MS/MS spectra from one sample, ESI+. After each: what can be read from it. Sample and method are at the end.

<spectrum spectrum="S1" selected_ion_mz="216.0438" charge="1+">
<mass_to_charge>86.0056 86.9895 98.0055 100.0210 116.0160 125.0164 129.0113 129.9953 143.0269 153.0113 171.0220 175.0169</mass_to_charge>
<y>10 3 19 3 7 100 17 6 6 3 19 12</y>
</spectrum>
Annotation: Likely formula C7H9N3O3S ([M+H]+, ion C7H10N3O3S+). Confidence 0.92. RT = 134 s.
Chance of each structure for C7H9N3O3S [M+H]+: 2-(2-acetamido-1,3-thiazol-4-yl)-2-aminoacetic acid, CC(=O)Nc1nc(C(N)C(=O)O)cs1, p=6%; NC(=O)CNc1nc(CC(=O)O)cs1, p=6%; none of these, p=88%
Peaks: 86.0056 C3H4NS+ (C4H6N2O3 lost); 98.0055 C4H4NS+ (C3H6N2O3 lost); 116.0160 C4H6NOS+ (C3H4N2O2 lost); 125.0164 C5H5N2S+ (C2H5NO3 lost); 129.0113 C4H5N2OS+ (C3H5NO2 lost); 129.9953 C4H4NO2S+ (C3H6N2O lost); 143.0269 C5H7N2OS+ (C2H3NO2 lost); 171.0220 C6H7N2O2S+ (CH3NO lost); 175.0169 C5H7N2O3S+ (C2H3N lost)

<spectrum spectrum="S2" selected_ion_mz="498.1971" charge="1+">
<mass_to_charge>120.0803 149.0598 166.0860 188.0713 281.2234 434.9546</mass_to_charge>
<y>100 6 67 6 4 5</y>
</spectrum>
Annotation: Ion formula C23H32NO11+; adduct and structure open. Confidence 0.94. RT = 129 s.
Peaks: 120.0803 C8H10N+; 149.0598 C9H9O2+; 166.0860 C9H12NO2+

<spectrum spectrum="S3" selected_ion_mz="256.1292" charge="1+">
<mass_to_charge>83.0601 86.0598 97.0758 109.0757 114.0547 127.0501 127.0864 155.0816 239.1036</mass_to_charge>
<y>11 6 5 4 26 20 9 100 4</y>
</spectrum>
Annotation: Ion formula C11H18N3O4+; adduct and structure open. Confidence 0.96. RT = 111 s.
Peaks: 83.0601 C4H7N2+ (C7H11NO4 lost); 86.0598 C4H8NO+ (C7H10N2O3 lost); 97.0758 C5H9N2+ (C6H9NO4 lost); 109.0757 C6H9N2+ (C5H9NO4 lost); 114.0547 C5H8NO2+ (C6H10N2O2 lost); 127.0501 C5H7N2O2+ (C6H11NO2 lost); 127.0864 C6H11N2O+ (C5H7NO3 lost); 155.0816 C7H11N2O2+ (C4H7NO2 lost)

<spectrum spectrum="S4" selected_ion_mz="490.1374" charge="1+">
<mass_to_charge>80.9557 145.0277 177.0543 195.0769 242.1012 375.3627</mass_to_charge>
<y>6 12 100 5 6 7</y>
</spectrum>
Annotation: Unassigned. RT = 113 s

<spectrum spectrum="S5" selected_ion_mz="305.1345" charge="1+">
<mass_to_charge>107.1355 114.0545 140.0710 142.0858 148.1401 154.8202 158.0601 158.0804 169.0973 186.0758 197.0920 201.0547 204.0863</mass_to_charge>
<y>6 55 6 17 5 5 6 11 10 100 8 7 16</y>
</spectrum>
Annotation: Level 3: C12H20N2O7 | [M+H]+ | Deoxymugineic acid (DMA) or isomer | O=C(O)C(O)CCNC(CCN1CCC1C(=O)O)C(=O)O. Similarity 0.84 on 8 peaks. RT = 124 s.
Peaks: 114.0545 C5H8NO2+ (C7H13NO5 lost); 140.0710 C7H10NO2+ (C5H11NO5 lost); 142.0858 C7H12NO2+ (C5H9NO5 lost); 158.0804 C7H12NO3+ (C5H9NO4 lost); 169.0973 C8H13N2O2+ (C4H8O5 lost); 186.0758 C8H12NO4+ (C4H9NO3 lost); 197.0920 C9H13N2O3+ (C3H8O4 lost); 204.0863 C8H14NO5+ (C4H7NO2 lost)

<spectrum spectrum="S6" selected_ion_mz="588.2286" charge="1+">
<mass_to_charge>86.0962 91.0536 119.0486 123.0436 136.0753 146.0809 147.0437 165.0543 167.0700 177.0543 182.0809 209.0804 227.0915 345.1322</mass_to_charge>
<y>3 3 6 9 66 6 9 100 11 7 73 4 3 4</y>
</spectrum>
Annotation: Ion formula probably C26H38NO14+. Another ion of the same compound would help confirm this. Confidence 0.76. RT = 112 s.
Peaks: 119.0486 C8H7O+; 123.0436 C7H7O2+; 136.0753 C8H10NO+; 146.0809 C6H12NO3+; 147.0437 C9H7O2+; 165.0543 C9H9O3+; 167.0700 C9H11O3+; 177.0543 C10H9O3+; 182.0809 C9H12NO3+

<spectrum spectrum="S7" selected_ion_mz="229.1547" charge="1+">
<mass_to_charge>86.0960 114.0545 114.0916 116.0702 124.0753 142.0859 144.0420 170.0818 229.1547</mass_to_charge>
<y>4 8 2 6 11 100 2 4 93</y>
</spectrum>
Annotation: Ion formula C11H21N2O3+; adduct and structure open. Confidence 0.99. RT = 113 s.
Chance of each structure: Tmap, CC(C(=O)N1CCCC1C(=O)[O-])[N+](C)(C)C as [M]+, p=39%; C[N+](C)(C)CCC(=O)N1CCCC1C(=O)O as [M]+ (in silico), p=3%; none of these, p=58%
Peaks: 86.0960 C5H12N+ (C6H9NO3 lost); 114.0545 C5H8NO2+ (C6H13NO lost); 116.0702 C5H10NO2+ (C6H11NO lost); 124.0753 C7H10NO+ (C4H11NO2 lost); 142.0859 C7H12NO2+ (C4H9NO lost); 229.1547 C11H21N2O3+ (precursor)

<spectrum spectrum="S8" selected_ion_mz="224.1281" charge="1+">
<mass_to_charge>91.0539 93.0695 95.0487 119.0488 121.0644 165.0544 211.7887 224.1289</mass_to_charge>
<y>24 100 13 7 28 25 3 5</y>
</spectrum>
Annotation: Ion formula C12H18NO3+; adduct and structure open. Confidence 1.00. RT = 109 s.
Chance of each structure for C12H18NO3 [M]+: tyrosine betaine, C[N+](C)(C)C(Cc1ccc(O)cc1)C(=O)O, p=10%; C[N+](C)(C)CC(OC(=O)O)c1ccccc1 (in silico), p=5%; none of these, p=85%
Peaks: 91.0539 C7H7+ (C5H11NO3 lost); 93.0695 C7H9+ (C5H9NO3 lost); 95.0487 C6H7O+ (C6H11NO2 lost); 119.0488 C8H7O+ (C4H11NO2 lost); 121.0644 C8H9O+ (C4H9NO2 lost); 165.0544 C9H9O3+ (C3H9N lost); 224.1289 C12H18NO3+ (precursor)

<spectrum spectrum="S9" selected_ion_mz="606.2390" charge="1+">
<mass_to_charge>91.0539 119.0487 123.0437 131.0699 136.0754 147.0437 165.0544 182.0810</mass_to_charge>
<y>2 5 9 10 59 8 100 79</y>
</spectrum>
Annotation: Ion formula probably C26H40NO15+. Confidence 0.79. RT = 112 s.
Peaks: 119.0487 C8H7O+; 123.0437 C7H7O2+; 131.0699 C6H11O3+; 136.0754 C8H10NO+; 147.0437 C9H7O2+; 165.0544 C9H9O3+; 182.0810 C9H12NO3+

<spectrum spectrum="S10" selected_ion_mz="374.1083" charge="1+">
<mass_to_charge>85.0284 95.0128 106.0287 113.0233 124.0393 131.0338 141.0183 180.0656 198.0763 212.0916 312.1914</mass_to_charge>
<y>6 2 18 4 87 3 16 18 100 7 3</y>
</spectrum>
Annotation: Likely formula C15H19NO10 ([M+H]+, ion C15H20NO10+). Likely class: Organooxygen compounds. Confidence 0.97. RT = 111 s.
Chance of each structure for C15H19NO10 [M+H]+: O=C(OCC(O)COC1OC(C(=O)O)C(O)C(O)C1O)c1cccnc1 (in silico), p=15%; O=C(OCC(CO)OC1OC(C(=O)O)C(O)C(O)C1O)c1cccnc1 (in silico), p=6%; none of these, p=79%
Peaks: 85.0284 C4H5O2+; 106.0287 C6H4NO+; 113.0233 C5H5O3+; 124.0393 C6H6NO2+; 141.0183 C6H5O4+; 180.0656 C9H10NO3+ (C6H10O7 lost); 198.0763 C9H12NO4+ (C6H8O6 lost); 212.0916 C10H14NO4+ (C5H6O6 lost)

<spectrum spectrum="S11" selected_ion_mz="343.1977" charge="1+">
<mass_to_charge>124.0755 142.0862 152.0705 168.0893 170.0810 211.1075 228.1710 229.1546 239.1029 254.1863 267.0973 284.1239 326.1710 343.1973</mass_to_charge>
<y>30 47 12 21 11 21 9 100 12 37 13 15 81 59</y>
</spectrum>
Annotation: Ion formula C15H27N4O5+; adduct and structure open. Confidence 0.94. RT = 107 s.
Peaks: 124.0755 C7H10NO+; 142.0862 C7H12NO2+; 152.0705 C8H10NO2+ (C7H17N3O3 lost); 168.0893 C8H12N2O2+•; 170.0810 C8H12NO3+ (C7H15N3O2 lost); 211.1075 C10H15N2O3+ (C5H12N2O2 lost); 229.1546 C11H21N2O3+ (C4H6N2O2 lost); 239.1029 C11H15N2O4+ (C4H12N2O lost); 254.1863 C13H24N3O2+ (C2H3NO3 lost); 284.1239 C12H18N3O5+ (C3H9N lost); 326.1710 C15H24N3O5+ (NH3 lost); 343.1973 C15H27N4O5+ (precursor)

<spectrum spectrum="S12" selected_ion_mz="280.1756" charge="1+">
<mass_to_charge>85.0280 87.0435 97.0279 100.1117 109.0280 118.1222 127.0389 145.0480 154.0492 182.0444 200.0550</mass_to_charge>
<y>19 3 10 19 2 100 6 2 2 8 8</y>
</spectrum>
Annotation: Ion formula C12H26NO6+; adduct and structure open. Confidence 1.00. RT = 107 s.
Peaks: 85.0280 C4H5O2+ (C8H21NO4 lost); 97.0279 C5H5O2+ (C7H21NO4 lost); 100.1117 C6H14N+ (C6H12O6 lost); 118.1222 C6H16NO+ (C6H10O5 lost); 127.0389 C6H7O3+ (C6H19NO3 lost)

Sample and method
Organism: Sorghum bicolor
Instrument: Orbitrap Fusion
Preparation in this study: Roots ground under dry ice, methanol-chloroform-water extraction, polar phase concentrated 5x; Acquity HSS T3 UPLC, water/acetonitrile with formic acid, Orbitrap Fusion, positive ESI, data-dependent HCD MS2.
Strain: accession PI56
Material: root
Method: HSS T3 reversed-phase LC, positive ESI, Orbitrap Fusion
Dataset: Sorghum Root Metabolomics
Accession: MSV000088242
